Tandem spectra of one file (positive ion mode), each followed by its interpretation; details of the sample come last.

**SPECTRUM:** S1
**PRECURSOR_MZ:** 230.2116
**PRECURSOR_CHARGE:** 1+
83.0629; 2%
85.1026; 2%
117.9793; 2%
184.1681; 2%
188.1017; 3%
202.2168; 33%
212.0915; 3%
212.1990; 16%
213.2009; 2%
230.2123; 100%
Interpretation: The ion is C13H28NO2+. Estimated probability 0.92. Retention time: 222 s.
Annotated peaks: 230.2123: precursor | 202.2168: C12H28NO+ loss of CO

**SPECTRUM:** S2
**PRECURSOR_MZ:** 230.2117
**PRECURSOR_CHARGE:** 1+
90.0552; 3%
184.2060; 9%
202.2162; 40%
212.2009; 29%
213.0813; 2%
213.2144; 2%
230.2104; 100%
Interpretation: Likely formula C13H27NO2 ([M+H]+, ion C13H28NO2+). Estimated probability 0.98. Retention time: 223 s.
Annotated peaks: 230.2104: precursor | 212.2009: C13H26NO+ loss of H2O | 202.2162: C12H28NO+ loss of CO | 184.2060: C12H26N+ loss of CH2O2 | 90.0552: C3H8NO2+

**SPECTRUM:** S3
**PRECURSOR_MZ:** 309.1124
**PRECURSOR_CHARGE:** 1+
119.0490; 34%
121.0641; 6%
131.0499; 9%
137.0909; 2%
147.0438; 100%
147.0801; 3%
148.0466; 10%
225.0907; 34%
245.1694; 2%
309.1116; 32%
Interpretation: Level 2: Bisdemethoxycurcumin | C19H16O4 | [M+H]+ | O=C(C=Cc1ccc(O)cc1)CC(=O)C=Cc1ccc(O)cc1 Alternative with the same formula: 5-hydroxy-1,7-bis(4-hydroxyphenyl)hepta-1,4,6-trien-3-one (O=C(C=Cc1ccc(O)cc1)C=C(O)C=Cc1ccc(O)cc1). Class: Phenylpropanoids and polyketides / Diarylheptanoids. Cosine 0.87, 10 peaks. Retention time: 244 s.
Annotated peaks: 309.1116: precursor | 225.0907: C15H13O2+ loss of C4H4O2 | 147.0438: C9H7O2+ | 131.0499: C9H7O+ | 121.0641: C8H9O+ | 119.0490: C8H7O+

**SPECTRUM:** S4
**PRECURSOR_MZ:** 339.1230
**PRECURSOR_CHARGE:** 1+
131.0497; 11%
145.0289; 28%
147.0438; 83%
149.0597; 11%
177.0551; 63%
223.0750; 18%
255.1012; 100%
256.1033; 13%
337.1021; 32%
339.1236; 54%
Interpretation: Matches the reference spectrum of Demethoxycurcumin. Formula C20H18O5, ion [M+H]+, structure Oc1ccc(C=CC(=O)CC(=O)C=Cc2ccc(O)cc2)cc1OC. Belongs to Diarylheptanoids. Retention time: 246 s.
Annotated peaks: 339.1236: precursor | 255.1012: C16H15O3+ loss of C4H4O2 | 223.0750: C15H11O2+ | 177.0551: C10H9O3+ feruloyl acylium | 149.0597: C9H9O2+ | 147.0438: C9H7O2+ coumaroyl acylium | 145.0289: C9H5O2+ | 131.0497: C9H7O+

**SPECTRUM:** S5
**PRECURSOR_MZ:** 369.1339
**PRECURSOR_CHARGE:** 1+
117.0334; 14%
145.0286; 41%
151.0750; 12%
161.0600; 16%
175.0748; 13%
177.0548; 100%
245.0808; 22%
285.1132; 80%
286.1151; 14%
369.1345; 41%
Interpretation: Neutral formula C21H20O6 ([M+H]+); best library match curcumin, SMILES COc1cc(C=CC(=O)CC(=O)C=Cc2ccc(O)c(OC)c2)ccc1O. Ambiguous: COc1cc(C=CC(=O)C=C(O)C=Cc2ccc(O)c(OC)c2)ccc1O fits too. Retention time: 247 s.
Annotated peaks: 369.1345: precursor | 285.1132: C17H17O4+ loss of C4H4O2 | 245.0808: C14H13O4+ | 177.0548: C10H9O3+ | 175.0748: C11H11O2+ | 161.0600: C10H9O2+ | 151.0750: C9H11O2+ | 145.0286: C9H5O2+ | 117.0334: C8H5O+

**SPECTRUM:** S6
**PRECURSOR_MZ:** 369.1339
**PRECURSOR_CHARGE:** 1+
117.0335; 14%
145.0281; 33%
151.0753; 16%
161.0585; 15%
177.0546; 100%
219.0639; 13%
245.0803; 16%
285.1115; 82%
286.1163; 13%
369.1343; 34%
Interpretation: Putatively curcumin (C21H20O6, [M+H]+): c1cc(O)c(OC)cc1C=CC(=O)CC(=O)C=Cc1ccc(O)c(OC)c1 Ambiguous: COc1cc(C=CC(=O)C=C(O)C=Cc2ccc(O)c(OC)c2)ccc1O fits too. (Phenylpropanoids and polyketides > Diarylheptanoids). Retention time: 248 s.
Annotated peaks: 369.1343: precursor | 285.1115: C17H17O4+ loss of C4H4O2 | 245.0803: C14H13O4+ | 177.0546: C10H9O3+ | 151.0753: C9H11O2+ | 145.0281: C9H5O2+ | 117.0335: C8H5O+

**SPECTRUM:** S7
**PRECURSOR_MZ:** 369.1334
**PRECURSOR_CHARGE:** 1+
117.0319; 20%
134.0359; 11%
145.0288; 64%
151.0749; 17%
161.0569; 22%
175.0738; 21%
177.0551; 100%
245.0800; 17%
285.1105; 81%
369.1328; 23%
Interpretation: Tentative: curcumin (C21H20O6, [M+H]+), c1cc(O)c(OC)cc1C=CC(=O)CC(=O)C=Cc1ccc(O)c(OC)c1, or a close isomer. The isomer COc1cc(C=CC(=O)C=C(O)C=Cc2ccc(O)c(OC)c2)ccc1O fits about as well. Retention time: 249 s.
Annotated peaks: 369.1328: precursor | 285.1105: C17H17O4+ loss of C4H4O2 | 245.0800: C14H13O4+ | 177.0551: C10H9O3+ | 151.0749: C9H11O2+ | 145.0288: C9H5O2+ | 134.0359: C8H6O2+•

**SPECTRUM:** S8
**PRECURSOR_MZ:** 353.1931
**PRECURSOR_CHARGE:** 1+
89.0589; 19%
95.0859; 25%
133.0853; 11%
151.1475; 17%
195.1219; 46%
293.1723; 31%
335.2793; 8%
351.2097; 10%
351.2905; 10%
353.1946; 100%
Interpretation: Likely formula C17H30O6 ([M+Na]+, ion C17H30NaO6+). Estimated probability 0.95. Retention time: 250 s.
Chance of each structure for C17H30O6 [M+Na]+: 0.05 CCCCCCCCC(OC(C)=O)C(COC(C)=O)OC(C)=O (in silico) | 0.05 2,2-bis(acetyloxymethyl)nonyl acetate, CCCCCCCC(COC(C)=O)(COC(C)=O)COC(C)=O | 0.90 none of these
Annotated peaks: 353.1946: precursor | 293.1723: C15H26NaO4+ loss of C2H4O2 | 195.1219: C8H19O5+ | 151.1475: C11H19+ | 133.0853: C6H13O3+ | 95.0859: C7H11+ | 89.0589: C4H9O2+

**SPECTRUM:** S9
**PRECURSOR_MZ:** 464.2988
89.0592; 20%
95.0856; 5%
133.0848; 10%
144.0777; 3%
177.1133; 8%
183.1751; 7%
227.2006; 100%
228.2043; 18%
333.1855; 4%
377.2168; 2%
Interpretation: Unassigned. Retention time: 259 s.

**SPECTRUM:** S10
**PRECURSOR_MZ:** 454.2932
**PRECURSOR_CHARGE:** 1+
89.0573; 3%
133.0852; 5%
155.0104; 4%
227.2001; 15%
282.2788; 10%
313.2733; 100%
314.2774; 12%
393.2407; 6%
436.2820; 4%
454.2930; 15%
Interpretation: LPE 16:0, C21H44NO7P, [M+H]+; lysophosphatidylethanolamine by its class-specific fragments. The spectrum gives chain length, not branching or attachment site. Retention time: 261 s.
Annotated peaks: 454.2930: precursor | 436.2820: C21H43NO6P+ loss of H2O | 393.2407: C19H38O6P+ loss of C2H7NO | 313.2733: C19H37O3+ | 282.2788: C18H36NO+ | 227.2001: C14H27O2+ | 133.0852: C6H13O3+

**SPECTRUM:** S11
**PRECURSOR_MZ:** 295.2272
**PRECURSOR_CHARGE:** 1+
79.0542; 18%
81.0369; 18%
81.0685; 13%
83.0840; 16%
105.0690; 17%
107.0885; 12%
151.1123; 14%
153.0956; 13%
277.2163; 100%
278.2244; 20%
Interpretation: The ion is C18H31O3+. Estimated probability 1.00. Retention time: 288 s.
Annotated peaks: 278.2244: C18H30O2+• | 277.2163: C18H29O2+ loss of H2O | 151.1123: C10H15O+ | 105.0690: C8H9+ | 79.0542: C6H7+

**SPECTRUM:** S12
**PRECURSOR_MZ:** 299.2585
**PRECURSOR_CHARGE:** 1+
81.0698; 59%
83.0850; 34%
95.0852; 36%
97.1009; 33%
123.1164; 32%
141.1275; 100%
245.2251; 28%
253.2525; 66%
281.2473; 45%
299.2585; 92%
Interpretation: The ion is C18H35O3+. Estimated probability 1.00. Retention time: 314 s.
Annotated peaks: 299.2585: precursor | 281.2473: C18H33O2+ loss of H2O | 253.2525: C17H33O+ loss of CH2O2 | 245.2251: C18H29+ loss of 3 H2O | 141.1275: C9H17O+ | 123.1164: C9H15+ | 97.1009: C7H13+ | 95.0852: C7H11+ | 83.0850: C6H11+ | 81.0698: C6H9+

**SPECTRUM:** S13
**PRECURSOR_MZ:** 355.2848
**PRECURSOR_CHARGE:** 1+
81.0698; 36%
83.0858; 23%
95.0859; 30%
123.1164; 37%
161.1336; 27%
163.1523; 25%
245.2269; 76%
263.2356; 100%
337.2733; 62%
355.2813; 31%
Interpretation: Tentative: MG 18:2 (C21H38O4, [M+H]+). Class: monoacylglycerol. Retention time: 329 s.
Annotated peaks: 355.2813: precursor | 337.2733: C21H37O3+ loss of H2O | 263.2356: C18H31O+ loss of C3H8O3 | 245.2269: C18H29+ | 123.1164: C9H15+ | 95.0859: C7H11+ | 83.0858: C6H11+ | 81.0698: C6H9+

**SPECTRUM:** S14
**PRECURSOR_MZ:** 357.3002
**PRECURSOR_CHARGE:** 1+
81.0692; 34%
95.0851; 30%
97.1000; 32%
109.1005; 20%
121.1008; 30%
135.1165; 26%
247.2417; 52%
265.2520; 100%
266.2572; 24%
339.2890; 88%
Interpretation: MG 18:1, C21H40O4, [M+H]+ (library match). (monoacylglycerol). Retention time: 353 s.
Annotated peaks: 339.2890: C21H39O3+ loss of H2O | 265.2520: C18H33O+ loss of C3H8O3 | 247.2417: C18H31+ | 135.1165: C10H15+ | 121.1008: C9H13+ | 109.1005: C8H13+ | 95.0851: C7H11+ | 81.0692: C6H9+

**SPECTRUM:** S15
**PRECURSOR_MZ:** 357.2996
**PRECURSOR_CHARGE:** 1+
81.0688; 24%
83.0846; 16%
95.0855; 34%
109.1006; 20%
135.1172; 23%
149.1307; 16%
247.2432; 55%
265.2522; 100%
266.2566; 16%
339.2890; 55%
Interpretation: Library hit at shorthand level: MG 18:1 | C21H40O4 | [M+H]+. Class: monoacylglycerol. Retention time: 357 s.
Annotated peaks: 339.2890: C21H39O3+ loss of H2O | 265.2522: C18H33O+ loss of C3H8O3 | 135.1172: C10H15+ | 109.1006: C8H13+ | 95.0855: C7H11+ | 83.0846: C6H11+ | 81.0688: C6H9+

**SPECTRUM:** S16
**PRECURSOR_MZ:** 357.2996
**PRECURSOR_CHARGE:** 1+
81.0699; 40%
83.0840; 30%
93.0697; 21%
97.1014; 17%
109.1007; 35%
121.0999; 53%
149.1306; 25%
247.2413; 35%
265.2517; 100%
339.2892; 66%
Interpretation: Lipid MG 18:1 (C21H40O4, [M+H]+), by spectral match. Retention time: 358 s.
Annotated peaks: 339.2892: C21H39O3+ loss of H2O | 265.2517: C18H33O+ loss of C3H8O3 | 247.2413: C18H31+ | 109.1007: C8H13+ | 97.1014: C7H13+ | 93.0697: C7H9+ | 81.0699: C6H9+

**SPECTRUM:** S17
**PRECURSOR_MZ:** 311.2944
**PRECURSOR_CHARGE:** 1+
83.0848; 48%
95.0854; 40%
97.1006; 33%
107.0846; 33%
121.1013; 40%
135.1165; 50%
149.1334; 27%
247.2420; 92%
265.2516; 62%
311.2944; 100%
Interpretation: Likely formula C20H38O2 ([M+H]+, ion C20H39O2+). Class: Fatty Acyls. Estimated probability 0.96. Retention time: 385 s.
Annotated peaks: 311.2944: precursor | 265.2516: C18H33O+ loss of C2H6O | 247.2420: C18H31+ loss of C2H8O2 | 135.1165: C10H15+ | 121.1013: C9H13+ | 107.0846: C8H11+ | 97.1006: C7H13+ | 95.0854: C7H11+ | 83.0848: C6H11+

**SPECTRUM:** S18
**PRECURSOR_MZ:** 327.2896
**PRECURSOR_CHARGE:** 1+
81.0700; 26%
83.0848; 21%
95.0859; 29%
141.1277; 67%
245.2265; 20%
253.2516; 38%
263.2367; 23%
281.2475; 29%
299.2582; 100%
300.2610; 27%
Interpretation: Likely formula C20H38O3 ([M+H]+, ion C20H39O3+). Estimated probability 0.97. Retention time: 396 s.
Chance of each structure for C20H38O3 [M+H]+: 0.25 ethyl 10-oxooctadecanoate, CCCCCCCCC(=O)CCCCCCCCC(=O)OCC | 0.75 none of these
Annotated peaks: 299.2582: C18H35O3+ loss of C2H4 | 281.2475: C18H33O2+ loss of C2H6O | 263.2367: C18H31O+ loss of C2H8O2 | 253.2516: C17H33O+ loss of C3H6O2 | 245.2265: C18H29+ loss of C2H10O3 | 141.1277: C9H17O+ | 95.0859: C7H11+ | 83.0848: C6H11+ | 81.0700: C6H9+

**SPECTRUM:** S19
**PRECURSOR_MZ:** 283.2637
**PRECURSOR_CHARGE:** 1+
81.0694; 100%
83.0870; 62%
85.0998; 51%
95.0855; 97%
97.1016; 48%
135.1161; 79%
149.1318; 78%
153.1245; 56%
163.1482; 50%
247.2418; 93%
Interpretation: The ion is C18H35O2+. Possibly formed in the source. Estimated probability 1.00. Retention time: 402 s.
Annotated peaks: 247.2418: C18H31+ loss of 2 H2O | 149.1318: C11H17+ | 135.1161: C10H15+ | 97.1016: C7H13+ | 95.0855: C7H11+ | 81.0694: C6H9+

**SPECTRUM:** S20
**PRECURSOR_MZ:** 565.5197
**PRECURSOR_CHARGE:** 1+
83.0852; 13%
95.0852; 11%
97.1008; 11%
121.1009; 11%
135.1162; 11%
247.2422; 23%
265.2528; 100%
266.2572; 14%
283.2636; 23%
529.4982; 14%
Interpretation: The ion is C36H69O4+. Class: Fatty Acyls. Estimated probability 1.00. Retention time: 404 s.
Annotated peaks: 529.4982: C36H65O2+ loss of 2 H2O | 283.2636: C18H35O2+ | 265.2528: C18H33O+ | 247.2422: C18H31+ | 135.1162: C10H15+ | 121.1009: C9H13+ | 97.1008: C7H13+ | 95.0852: C7H11+ | 83.0852: C6H11+

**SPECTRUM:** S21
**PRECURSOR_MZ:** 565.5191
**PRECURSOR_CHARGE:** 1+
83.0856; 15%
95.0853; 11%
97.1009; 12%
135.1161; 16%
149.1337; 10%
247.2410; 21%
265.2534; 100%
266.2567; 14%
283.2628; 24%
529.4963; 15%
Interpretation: The ion is C36H69O4+. Estimated probability 1.00. Retention time: 406 s.
Annotated peaks: 529.4963: C36H65O2+ loss of 2 H2O | 283.2628: C18H35O2+ | 265.2534: C18H33O+ | 247.2410: C18H31+ | 135.1161: C10H15+ | 97.1009: C7H13+ | 95.0853: C7H11+ | 83.0856: C6H11+

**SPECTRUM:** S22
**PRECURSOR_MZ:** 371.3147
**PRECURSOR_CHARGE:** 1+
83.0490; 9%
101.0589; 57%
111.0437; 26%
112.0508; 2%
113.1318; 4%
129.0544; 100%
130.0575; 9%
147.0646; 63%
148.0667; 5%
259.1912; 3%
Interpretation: Formula C22H42O4, ion [M+H]+. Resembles Di(2-ethylhexyl) adipate (CCCCC(CC)COC(=O)CCCCC(=O)OCC(CC)CCCC) but not peak for peak; possibly an isomer. (Fatty Acyls). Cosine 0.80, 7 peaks. Retention time: 438 s.
Annotated peaks: 259.1912: C14H27O4+ | 147.0646: C6H11O4+ | 129.0544: C6H9O3+ | 111.0437: C6H7O2+ | 101.0589: C5H9O2+ | 83.0490: C5H7O+

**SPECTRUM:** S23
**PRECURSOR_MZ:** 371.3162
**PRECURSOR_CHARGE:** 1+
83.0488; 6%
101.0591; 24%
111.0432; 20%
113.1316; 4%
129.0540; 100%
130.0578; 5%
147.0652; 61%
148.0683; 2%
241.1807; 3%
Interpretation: C22H42O4, seen as [M+H]+. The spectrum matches Di(2-ethylhexyl) adipate, CCCCC(CC)COC(=O)CCCCC(=O)OCC(CC)CCCC (MSI level 2). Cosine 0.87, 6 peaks. Retention time: 438 s.
Annotated peaks: 241.1807: C14H25O3+ from *C(=O)CCCCC(=O)OCC(CC)CCCC | 147.0652: C6H11O4+ | 129.0540: C6H9O3+ | 111.0432: C6H7O2+ | 101.0591: C5H9O2+

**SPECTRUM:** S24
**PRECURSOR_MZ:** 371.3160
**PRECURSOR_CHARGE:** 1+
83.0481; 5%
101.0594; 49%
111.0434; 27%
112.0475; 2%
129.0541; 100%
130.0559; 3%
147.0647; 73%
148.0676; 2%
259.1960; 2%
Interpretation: C22H42O4, [M+H]+: Di(2-ethylhexyl) adipate or an isomer (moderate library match). CCCCC(CC)COC(=O)CCCCC(=O)OCC(CC)CCCC. Compound class: Lipids and lipid-like molecules > Fatty Acyls. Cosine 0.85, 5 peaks. Retention time: 440 s.
Annotated peaks: 147.0647: C6H11O4+ | 129.0541: C6H9O3+ | 111.0434: C6H7O2+ | 101.0594: C5H9O2+

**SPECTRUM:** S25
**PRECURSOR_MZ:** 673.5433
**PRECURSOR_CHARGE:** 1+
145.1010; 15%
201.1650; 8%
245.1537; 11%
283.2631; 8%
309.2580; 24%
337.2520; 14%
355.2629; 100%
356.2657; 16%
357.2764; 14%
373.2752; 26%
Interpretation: Likely formula C42H72O6 ([M+H]+, ion C42H73O6+). Class: Steroids and steroid derivatives. Estimated probability 0.92. Retention time: 446 s.
Chance of each structure for C42H72O6 [M+H]+: 0.09 CCCCCCC(O)CCCCCCCCCCC(=O)OC1CCC2(C)C(CCC3C2CC(=O)C2(C)C(C(C)CCC(=O)O)CCC32)C1 (in silico) | 0.07 CCCCCCCCC=CCCCCCCCC(=O)OC1CCC2(C)C(C1)CC(O)C1C2CC(O)C2(C)C(C(C)CCC(=O)O)CCC12 | 0.84 none of these
Annotated peaks: 373.2752: C24H37O3+ | 355.2629: C24H35O2+ | 337.2520: C24H33O+ | 309.2580: C23H33+ | 283.2631: C18H35O2+ | 245.1537: C16H21O2+ | 145.1010: C11H13+

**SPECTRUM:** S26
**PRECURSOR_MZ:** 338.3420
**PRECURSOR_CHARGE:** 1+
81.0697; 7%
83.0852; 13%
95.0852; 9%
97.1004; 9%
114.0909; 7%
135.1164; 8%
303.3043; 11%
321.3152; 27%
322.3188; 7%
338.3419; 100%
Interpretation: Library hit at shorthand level: FA 22:1 amide | C22H43NO | [M+H]+. Belongs to fatty acid amide. Retention time: 449 s.
Annotated peaks: 338.3419: precursor | 321.3152: C22H41O+ loss of NH3 | 303.3043: C22H39+ loss of H2O + NH3 | 135.1164: C10H15+ | 114.0909: C6H12NO+ | 97.1004: C7H13+ | 95.0852: C7H11+ | 83.0852: C6H11+ | 81.0697: C6H9+

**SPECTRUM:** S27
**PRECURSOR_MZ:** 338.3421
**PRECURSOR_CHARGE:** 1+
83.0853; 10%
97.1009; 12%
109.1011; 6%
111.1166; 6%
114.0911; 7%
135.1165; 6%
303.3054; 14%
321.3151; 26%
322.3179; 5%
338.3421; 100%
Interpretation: C22H43NO, seen as [M+H]+: FA 22:1 amide. Retention time: 449 s.
Annotated peaks: 338.3421: precursor | 321.3151: C22H41O+ loss of NH3 | 303.3054: C22H39+ loss of H2O + NH3 | 135.1165: C10H15+ | 114.0911: C6H12NO+ | 111.1166: C8H15+ | 109.1011: C8H13+ | 97.1009: C7H13+ | 83.0853: C6H11+

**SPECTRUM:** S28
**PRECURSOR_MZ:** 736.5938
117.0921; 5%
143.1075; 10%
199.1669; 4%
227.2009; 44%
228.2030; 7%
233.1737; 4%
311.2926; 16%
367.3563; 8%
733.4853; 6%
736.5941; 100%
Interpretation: Unassigned. Retention time: 459 s.

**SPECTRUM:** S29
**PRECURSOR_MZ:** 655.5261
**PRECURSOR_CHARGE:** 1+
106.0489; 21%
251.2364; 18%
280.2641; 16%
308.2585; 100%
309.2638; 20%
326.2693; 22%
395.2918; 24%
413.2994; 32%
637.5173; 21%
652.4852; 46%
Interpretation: Likely formula C37H70N2O7 ([M+H]+, ion C37H71N2O7+). Class: Carboxylic acids and derivatives. Estimated probability 1.00. Retention time: 482 s.
Chance of each structure for C37H70N2O7 [M+H]+: 0.45 CC(C)CCCCCCCCCCCC(=O)OC(CCCCCCCCCCCC(C)C)CC(=O)NCC(=O)NC(CO)C(=O)O | 0.07 NAGlySer 15:0/17:0, CCCCCCCCCCCCCCC(=O)OC(CCCCCCCC)CCCCCCCC(=O)NCC(=O)NC(CO)C(=O)O | 0.48 none of these
Annotated peaks: 637.5173: C37H69N2O6+ loss of H2O | 413.2994: C22H41N2O5+ | 395.2918: C22H39N2O4+ | 326.2693: C19H36NO3+ | 308.2585: C19H34NO2+ | 280.2641: C18H34NO+ | 251.2364: C17H31O+ | 106.0489: C3H8NO3+

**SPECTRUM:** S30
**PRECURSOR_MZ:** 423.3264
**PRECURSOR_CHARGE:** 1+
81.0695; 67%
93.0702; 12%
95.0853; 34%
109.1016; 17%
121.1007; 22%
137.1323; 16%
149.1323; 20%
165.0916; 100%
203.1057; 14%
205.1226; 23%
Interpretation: The ion is C29H43O2+. Class: Prenol lipids. Estimated probability 1.00. Retention time: 483 s.
Chance of each structure: 0.30 Vatiquinone, CC(C)=CCCC(C)=CCCC(C)=CCCC(C)(O)CCC1=C(C)C(=O)C(C)=C(C)C1=O as [M+H-H2O]+ | 0.10 CC(C)=CCCC(C)=CC=CC(C)=CCCC1(C)CCc2c(C)c(O)c(C)c(C)c2O1 as [M+H]+ | 0.60 none of these
Annotated peaks: 205.1226: C13H17O2+ | 203.1057: C13H15O2+ | 165.0916: C10H13O2+ | 149.1323: C11H17+ | 137.1323: C10H17+ | 121.1007: C9H13+ | 109.1016: C8H13+ | 95.0853: C7H11+ | 93.0702: C7H9+ | 81.0695: C6H9+

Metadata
Organism: Homo sapiens
MS platform: maXis
Study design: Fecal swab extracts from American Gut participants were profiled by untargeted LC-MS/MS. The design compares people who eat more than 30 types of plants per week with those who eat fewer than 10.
Material: feces (swab extract)
Extract: 90% ethanol-water
Dataset: AMG Veg 500 09222016
